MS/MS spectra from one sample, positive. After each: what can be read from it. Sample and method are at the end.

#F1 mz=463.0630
strong (>30%): 159.0055 [C7H4NaO3+] 173.0210 [C8H6NaO3+] 327.0469 [C15H12NaO7+ (C7H4O3 lost)] 463.0628 [precursor]
medium (5-30%): 107.9036 121.8742 150.0078 173.1910 191.0316 [C8H8NaO4+] 198.7800 241.9814 242.9832 251.7905 274.2151 276.0378 295.0205 [C14H8NaO6+ (C8H8O4 lost)] 309.0364 [C15H10NaO6+ (C7H6O4 lost)] 312.0233 313.0312 [C14H10NaO7+ (C8H6O3 lost)] 355.8679 363.8284 373.2861 379.8857 383.0562 393.7649 402.7123 409.2039 460.9292
Likely formula C22H16O10 ([M+Na]+, ion C22H16NaO10+). Likely class: Depsides and depsidones.

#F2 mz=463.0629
strong (>30%): 159.0055 [C7H4NaO3+] 173.0210 [C8H6NaO3+] 327.0469 [C15H12NaO7+ (C7H4O3 lost)] 463.0625 [precursor]
medium (5-30%): 176.0080 183.9198 187.9091 191.0312 [C8H8NaO4+] 210.1497 212.9614 240.7638 277.7209 295.0207 [C14H8NaO6+ (C8H8O4 lost)] 312.0228 313.0311 [C14H10NaO7+ (C8H6O3 lost)] 322.1567 389.8156 404.7041 406.6650 412.1024 432.0107
weak (<5%): 178.8788 200.9596 215.1548 245.1702 245.2500 285.3262 372.3647
Likely formula C22H16O10 ([M+Na]+, ion C22H16NaO10+).

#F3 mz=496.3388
strong (>30%): 104.1076 [C5H14NO+] 184.0733 [C5H15NO4P+] 496.3384 [precursor]
medium (5-30%): 185.0766 478.3275
LPC 16:0, C24H50NO7P, [M+H]+; lysophosphatidylcholine by its class-specific fragments.

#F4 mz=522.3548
strong (>30%): 104.1077 [C5H14NO+] 184.0734 [C5H15NO4P+] 522.3547 [precursor]
medium (5-30%): 113.1137 119.0177 122.1288 123.0873 135.8869 140.0069 161.0074 163.1092 172.1298 193.1290 208.8145 288.0620 290.8568 341.0608 342.9913 343.7072 414.2264 452.3894
[M+H]+ of LPC 18:1, C26H52NO7P (rule-based lipid annotation).

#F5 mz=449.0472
strong (>30%): 159.0054 [C7H4NaO3+] 295.0206 [C14H8NaO6+ (C7H6O4 lost)] 313.0312 [C14H10NaO7+ (C7H4O3 lost)] 449.0472 [precursor]
medium (5-30%): 144.0077 153.9453 176.0081 177.0159 [C7H6NaO4+] 180.1565 312.0232 [C14H9NaO7+•] 316.3386 341.7771
weak (<5%): 104.9333 115.9400 140.1000 178.2137 183.2265 190.7794 199.9137 203.8035 211.2006 248.7471 284.7932 424.8782
Likely formula C21H14O10 ([M+Na]+, ion C21H14NaO10+). Likely class: Depsides and depsidones.

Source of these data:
Sample origin: Bathymodiolus puteoserpentis
Preparation in this study: Cryosections of mussel gill tissue, DHB matrix, AP-MALDI imaging in positive mode with MS/MS at different collision energies on a high-resolution Orbitrap instrument.
Method: AP-MALDI imaging, DHB matrix, positive mode
Project: MetaboLights MTBLS805 - GNPS Spatial metabolomics of in situ, host-microbe interactions (On-tissue MALDI imaging MS/MS assay)
